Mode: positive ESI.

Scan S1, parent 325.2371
55.0183 (42)
55.0547 (34) [C4H7+]
57.0340 (28) [C3H5O+]
67.0545 (62) [C5H7+]
69.0701 (78) [C5H9+]
71.0858 (51) [C5H11+]
79.0544 (54) [C6H7+]
81.0699 (92) [C6H9+]
83.0854 (28) [C6H11+]
93.0698 (78) [C7H9+]
95.0855 (89) [C7H11+]
99.0804 (47) [C6H11O+]
107.0855 (62) [C8H11+]
109.1012 (74) [C8H13+]
121.1011 (100) [C9H13+]
123.1169 (26) [C9H15+]
131.0853 (31)
135.1167 (61) [C10H15+]
139.1117 (62) [C9H15O+]
141.0910 (46) [C8H13O2+]
159.1166 (32)
205.1950 (36)
Call: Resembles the [M+H-H2O]+ spectrum of MG 16:1 (m/z 311.2581); the precursor differs by +O -H2. Ion formula C19H33O4+. The formula is firmer than the structure. Observed at 5.8 min.

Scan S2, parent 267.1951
57.0339 (34) [C3H5O+]
67.0545 (50) [C5H7+]
81.0700 (58) [C6H9+]
83.0493 (43) [C5H7O+]
91.0542 (30) [C7H7+]
93.0699 (39) [C7H9+]
95.0855 (56) [C7H11+]
107.0855 (30) [C8H11+]
109.0647 (47) [C7H9O+]
109.1013 (27) [C8H13+]
119.0855 (34) [C9H11+]
125.0600 (45) [C7H9O2+]
129.0699 (41) [C10H9+]
133.1013 (31) [C10H13+]
141.0694 (82) [C11H9+]
155.0855 (32)
169.1012 (80) [C13H13+]
179.1431 (53) [C12H19O+]
183.1167 (99) [C14H15+]
197.1327 (24) [C15H17+]
199.1484 (25) [C15H19+]
235.1690 (100) [C15H23O2+]
Call: The ion is C16H27O3+. Estimated probability 0.98. Observed at 6.4 min.

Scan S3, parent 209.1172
67.0545 (17) [C5H7+]
79.0544 (5) [C6H7+]
81.0700 (16) [C6H9+]
83.0492 (6) [C5H7O+]
84.9600 (5)
85.0649 (19) [C5H9O+]
93.0699 (14) [C7H9+]
95.0491 (100) [C6H7O+]
95.0855 (13) [C7H11+]
107.0854 (12) [C8H11+]
117.0699 (7) [C9H9+]
117.9594 (41)
121.1011 (4) [C9H13+]
131.0856 (11) [C10H11+]
135.0802 (31) [C9H11O+]
135.1162 (8) [C10H15+]
135.9699 (12)
149.0961 (38) [C10H13O+]
159.1167 (6)
177.0909 (19) [C11H13O2+]
177.1274 (5)
209.1170 (5) [C12H17O3+ precursor]
Call: The ion is C12H17O3+. Estimated probability 0.98. Observed at 7.2 min.

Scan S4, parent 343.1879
67.0546 (20) [C5H7+]
69.0702 (4) [C5H9+]
71.0494 (5) [C4H7O+]
79.0544 (15) [C6H7+]
81.0700 (16) [C6H9+]
83.0856 (6) [C6H11+]
91.0541 (5) [C7H7+]
93.0700 (7) [C7H9+]
95.0856 (8) [C7H11+]
105.0706 (3) [C8H9+]
107.0854 (6) [C8H11+]
109.1008 (5) [C8H13+]
113.0960 (5) [C7H13O+]
117.0701 (4) [C9H9+]
119.0856 (6) [C9H11+]
121.1012 (4) [C9H13+]
125.0955 (5) [C8H13O+]
133.1013 (6) [C10H13+]
137.0972 (4)
175.9668 (4)
325.2158 (7)
343.1883 (100) [C19H28NaO4+ precursor]
Call: The ion is C19H28NaO4+. Another ion of the same compound would help confirm this. Estimated probability 0.96. Observed at 6.0 min.

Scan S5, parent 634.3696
86.0963 (18) [C5H12N+]
104.1067 (11) [C5H14NO+]
125.0001 (3)
184.0732 (100) [C5H15NO4P+]
185.0767 (2)
Call: The ion is C31H57NO10P+. Class: Glycerophospholipids. Estimated probability 0.98. Observed at 6.2 min.

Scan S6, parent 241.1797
67.0546 (23) [C5H7+]
71.0494 (100) [C4H7O+]
79.0544 (15) [C6H7+]
81.0700 (46) [C6H9+]
91.0541 (10) [C7H7+]
93.0698 (32) [C7H9+]
95.0855 (24) [C7H11+]
107.0854 (13) [C8H11+]
117.0699 (25) [C9H9+]
129.0698 (18) [C10H9+]
131.0855 (32) [C10H11+]
133.1013 (17)
135.1169 (25) [C10H15+]
143.0852 (17) [C11H11+]
149.1324 (11) [C11H17+]
157.1009 (16) [C12H13+]
159.1168 (39) [C12H15+]
171.1165 (30) [C13H15+]
173.1325 (37) [C13H17+]
177.1267 (13) [C12H17O+]
185.1323 (39)
199.1479 (35)
Call: Ion formula probably C14H25O3+. Estimated probability 0.76. Observed at 5.8 min.

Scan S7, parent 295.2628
67.0545 (64) [C5H7+]
69.0700 (44) [C5H9+]
79.0543 (25) [C6H7+]
81.0700 (100) [C6H9+]
82.0733 (30)
83.0857 (25) [C6H11+]
93.0699 (30) [C7H9+]
95.0856 (85) [C7H11+]
96.0889 (23)
97.1012 (35) [C7H13+]
107.0854 (36) [C8H11+]
109.1012 (49) [C8H13+]
119.0857 (24) [C9H11+]
121.1012 (37) [C9H13+]
123.1167 (24) [C9H15+]
133.1008 (55) [C10H13+]
147.1167 (30) [C11H15+]
151.1116 (34) [C10H15O+]
161.1323 (24) [C12H17+]
245.2264 (65) [C18H29+]
263.2363 (38) [C18H31O+]
277.2166 (33)
Call: The ion is C19H35O2+. Class: Fatty Acyls. Estimated probability 1.00. Observed at 7.5 min.

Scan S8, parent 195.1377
67.0545 (54) [C5H7+]
69.0702 (17) [C5H9+]
79.0544 (34) [C6H7+]
81.0336 (31) [C5H5O+]
81.0700 (100) [C6H9+]
83.0492 (17) [C5H7O+]
91.0542 (24) [C7H7+]
93.0699 (72) [C7H9+]
95.0855 (45) [C7H11+]
97.0648 (21) [C6H9O+]
107.0855 (31) [C8H11+]
113.9636 (27)
117.0698 (16) [C9H9+]
121.0647 (19) [C8H9O+]
121.1011 (18) [C9H13+]
131.0855 (17) [C10H11+]
133.1010 (28) [C10H13+]
135.1167 (64) [C10H15+]
149.1325 (33) [C11H17+]
159.1168 (31) [C12H15+]
177.1273 (30) [C12H17O+]
195.1378 (48) [C12H19O2+ precursor]
Call: The ion is C12H19O2+. Estimated probability 1.00. Observed at 6.5 min.

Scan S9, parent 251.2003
55.0547 (13) [C4H7+]
57.0339 (14) [C3H5O+]
57.0703 (17) [C4H9+]
67.0545 (43) [C5H7+]
69.0701 (21) [C5H9+]
71.0857 (41) [C5H11+]
79.0543 (12) [C6H7+]
81.0699 (72) [C6H9+]
83.0854 (14) [C6H11+]
85.1012 (11) [C6H13+]
93.0697 (16) [C7H9+]
95.0854 (100) [C7H11+]
99.0804 (26) [C6H11O+]
107.0854 (12) [C8H11+]
109.1010 (48) [C8H13+]
121.1010 (18) [C9H13+]
123.1164 (14) [C9H15+]
135.1167 (20) [C10H15+]
141.0909 (17)
153.1271 (14) [C10H17O+]
169.1584 (26)
251.2004 (39) [C16H27O2+ precursor]
Call: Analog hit: FA 20:2;O | [M+H-H2O]+ | delta -56.0626 | -C4H8. That gives C16H27O2+. Treat the relationship as a lead only. Observed at 7.0 min.

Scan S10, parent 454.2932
55.0547 (2)
57.0341 (2)
57.0703 (13) [C4H9+]
62.0604 (21) [C2H8NO+]
67.0544 (2)
71.0857 (10) [C5H11+]
81.0700 (6) [C6H9+]
83.0855 (2)
85.1016 (5) [C6H13+]
86.0964 (3)
95.0854 (7) [C7H11+]
104.1066 (12) [C5H14NO+]
155.0105 (8) [C3H8O5P+]
184.0734 (9) [C5H15NO4P+]
239.2359 (2)
262.0650 (1)
282.2789 (9) [C18H36NO+]
313.2731 (100) [C19H37O3+]
314.2767 (12)
335.1897 (2)
337.2070 (2)
393.2423 (2)
Call: The ion is C21H45NO7P+. Class: Glycerophospholipids. Estimated probability 1.00. Observed at 6.2 min.

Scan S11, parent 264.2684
57.0703 (4) [C4H9+]
79.0545 (7) [C6H7+]
81.0701 (17) [C6H9+]
82.0652 (19) [C5H8N+]
83.0857 (5) [C6H11+]
93.0701 (4) [C7H9+]
95.0852 (17) [C7H11+]
97.1006 (6) [C7H13+]
109.1011 (6) [C8H13+]
121.1009 (9) [C9H13+]
135.1167 (7) [C10H15+]
188.9577 (4)
245.2258 (5)
264.2680 (100) [C18H34N+ precursor]
Call: The ion is C18H34N+. Estimated probability 0.99. Observed at 8.9 min.

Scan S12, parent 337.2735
67.0545 (59) [C5H7+]
69.0702 (39) [C5H9+]
71.0859 (62) [C5H11+]
79.0544 (35) [C6H7+]
81.0699 (95) [C6H9+]
83.0855 (40) [C6H11+]
93.0697 (65) [C7H9+]
95.0855 (73) [C7H11+]
97.0648 (15) [C6H9O+]
97.1014 (24) [C7H13+]
99.0805 (26) [C6H11O+]
105.0698 (23) [C8H9+]
107.0855 (42) [C8H11+]
109.1014 (46) [C8H13+]
121.1013 (56) [C9H13+]
123.1167 (15) [C9H15+]
135.1165 (44) [C10H15+]
149.1328 (25) [C11H17+]
189.0054 (33)
207.1744 (30) [C14H23O+]
305.2465 (100)
337.2739 (60) [C21H37O3+ precursor]
Call: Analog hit: FA 18:3;O | [M+H]+ | delta +42.0470 | +C3H6. Ion C21H37O3+, neutral C21H36O3. Treat the relationship as a lead only. Observed at 8.1 min.

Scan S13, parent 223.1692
67.0546 (35) [C5H7+]
79.0543 (9) [C6H7+]
81.0700 (90) [C6H9+]
85.0647 (4) [C5H9O+]
91.0542 (4) [C7H7+]
93.0698 (13) [C7H9+]
95.0855 (100) [C7H11+]
96.0890 (5)
105.0698 (4) [C8H9+]
107.0855 (17) [C8H11+]
109.1011 (34) [C8H13+]
121.1011 (18) [C9H13+]
123.0805 (5) [C8H11O+]
123.1166 (6) [C9H15+]
127.1117 (4)
131.0856 (6)
145.1012 (9) [C11H13+]
149.0959 (8) [C10H13O+]
163.1483 (8) [C12H19+]
187.1480 (12) [C14H19+]
205.1579 (7) [C14H21O+]
223.1692 (18) [C14H23O2+ precursor]
Call: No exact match. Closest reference: FA 20:2;O ([M+H-H2O]+ 307.2632), shifted by -84.0939 (-C6H12). Ion formula C14H23O2+. The scaffold is a hypothesis. Observed at 6.3 min.

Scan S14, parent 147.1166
55.0547 (3)
64.9276 (2)
67.0545 (6) [C5H7+]
69.0702 (3)
79.0544 (5) [C6H7+]
81.0700 (5) [C6H9+]
91.0542 (38) [C7H7+]
92.0574 (2)
93.0698 (4) [C7H9+]
105.0698 (76) [C8H9+]
105.9537 (1)
106.0729 (3)
107.0853 (1)
117.0697 (2)
119.0855 (70) [C9H11+]
120.0887 (3)
123.9643 (12)
124.0148 (2)
128.9504 (1)
129.0698 (1)
145.1010 (4)
147.1167 (100) [C11H15+ precursor]
Call: The ion is C11H15+. Estimated probability 1.00. Observed at 6.4 min.

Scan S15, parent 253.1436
55.0183 (5) [C3H3O+]
57.0340 (4) [C3H5O+]
67.0546 (25) [C5H7+]
69.0703 (4) [C5H9+]
79.0544 (12) [C6H7+]
81.0701 (27) [C6H9+]
85.0649 (4) [C5H9O+]
91.0542 (28) [C7H7+]
93.0696 (17) [C7H9+]
95.0853 (14) [C7H11+]
105.0696 (19) [C8H9+]
107.0855 (27) [C8H11+]
109.1012 (42) [C8H13+]
123.1168 (13) [C9H15+]
127.0750 (3) [C7H11O2+]
133.1011 (74) [C10H13+]
151.1118 (35) [C10H15O+]
161.0966 (4) [C11H13O+]
169.1224 (4)
212.1063 (5)
221.1116 (4)
253.1427 (100) [C14H21O4+ precursor]
Call: Level 3: related to the [M+H]+ ion of Jasmonic acid, CCC=CCC1C(=O)CCC1CC(=O)O, with +C2H2O (+42.0106 Da). Formula C14H20O4, [M+H]+. The link is tentative. Observed at 5.9 min.

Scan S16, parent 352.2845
60.0448 (19) [C2H6NO+]
67.0546 (30) [C5H7+]
81.0700 (41) [C6H9+]
93.0697 (9) [C7H9+]
95.0854 (34) [C7H11+]
100.1121 (14) [C6H14N+]
107.0855 (11) [C8H11+]
109.1010 (17) [C8H13+]
119.0853 (3) [C9H11+]
121.1012 (5) [C9H13+]
123.1168 (13) [C9H15+]
135.1168 (4) [C10H15+]
137.1326 (5) [C10H17+]
140.1437 (5) [C9H18N+]
145.1011 (3) [C11H13+]
154.1223 (5) [C9H16NO+]
177.1279 (5) [C12H17O+]
186.1489 (3) [C10H20NO2+]
261.2220 (10) [C18H29O+]
278.2469 (5) [C18H32NO+]
310.2738 (41) [C19H36NO2+]
352.2850 (100) [C21H38NO3+ precursor]
Call: The ion is C21H38NO3+. Class: Fatty Acyls. Estimated probability 0.99. Observed at 7.9 min.

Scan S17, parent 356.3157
57.0703 (33) [C4H9+]
67.0545 (35) [C5H7+]
69.0701 (61) [C5H9+]
71.0857 (23) [C5H11+]
81.0699 (65) [C6H9+]
83.0857 (43) [C6H11+]
93.0699 (43) [C7H9+]
95.0854 (77) [C7H11+]
97.0647 (21) [C6H9O+]
97.1012 (40) [C7H13+]
107.0854 (34) [C8H11+]
109.1012 (43) [C8H13+]
111.1170 (12) [C8H15+]
121.1012 (100) [C9H13+]
123.1170 (25) [C9H15+]
135.1169 (64) [C10H15+]
149.1327 (36) [C11H17+]
151.1480 (13) [C11H19+]
163.1485 (14) [C12H19+]
247.2421 (49) [C18H31+]
265.2524 (56) [C18H33O+]
339.2896 (14) [C21H39O3+]
Call: The ion is C21H42NO3+. Estimated probability 1.00. Observed at 7.8 min.

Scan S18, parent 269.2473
55.0546 (35) [C4H7+]
57.0704 (61) [C4H9+]
67.0545 (33) [C5H7+]
69.0701 (92) [C5H9+]
71.0858 (29) [C5H11+]
81.0700 (79) [C6H9+]
83.0856 (99) [C6H11+]
93.0699 (26) [C7H9+]
95.0855 (55) [C7H11+]
97.1011 (89) [C7H13+]
107.0853 (52) [C8H11+]
109.1013 (37) [C8H13+]
111.0804 (24) [C7H11O+]
111.1169 (32) [C8H15+]
121.1011 (66) [C9H13+]
123.1167 (31) [C9H15+]
135.1168 (87) [C10H15+]
137.1324 (27) [C10H17+]
149.1323 (59)
163.1480 (39)
219.2108 (100) [C16H27+]
237.2216 (47) [C16H29O+]
Call: The ion is C17H33O2+. Class: Fatty Acyls. Estimated probability 1.00. Observed at 8.7 min.
Structure candidates for C17H34O3 [M+H-H2O]+, most likely first: methyl 7-hydroxyhexadecanoate, CCCCCCCCCC(O)CCCCCC(=O)OC, p=0.07 | methyl 10-hydroxyhexadecanoate, CCCCCCC(O)CCCCCCCCC(=O)OC, p=0.07 | methyl 8-hydroxyhexadecanoate, CCCCCCCCC(O)CCCCCCC(=O)OC, p=0.06 | methyl 6-hydroxyhexadecanoate, CCCCCCCCCCC(O)CCCCC(=O)OC, p=0.05 | methyl 9-hydroxyhexadecanoate, CCCCCCCC(O)CCCCCCCC(=O)OC, p=0.03 | something else, p=0.72

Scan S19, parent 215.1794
57.0703 (3) [C4H9+]
74.0966 (6)
91.0541 (5) [C7H7+]
93.0697 (3) [C7H9+]
95.0853 (11) [C7H11+]
105.0699 (5) [C8H9+]
109.1009 (3) [C8H13+]
117.0701 (4) [C9H9+]
119.0856 (6) [C9H11+]
131.0854 (15) [C10H11+]
133.1012 (14) [C10H13+]
133.9286 (5)
145.1009 (27) [C11H13+]
147.1163 (4) [C11H15+]
151.9394 (14)
159.1167 (22) [C12H15+]
171.1171 (4) [C13H15+]
173.1319 (10) [C13H17+]
183.1037 (4)
187.1481 (4) [C14H19+]
213.1649 (3)
215.1794 (100) [C16H23+ precursor]
Call: The ion is C16H23+. Estimated probability 1.00. Observed at 7.1 min.

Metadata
Species: Mus musculus
MS platform: Q Exactive
Preparation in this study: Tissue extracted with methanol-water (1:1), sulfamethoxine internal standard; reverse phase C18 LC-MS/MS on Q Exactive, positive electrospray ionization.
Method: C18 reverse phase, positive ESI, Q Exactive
Material: kidney
Sex: female
Extract: methanol-water (1:1)
Dataset: ABX 3D Mouse Plates 17-21
MassIVE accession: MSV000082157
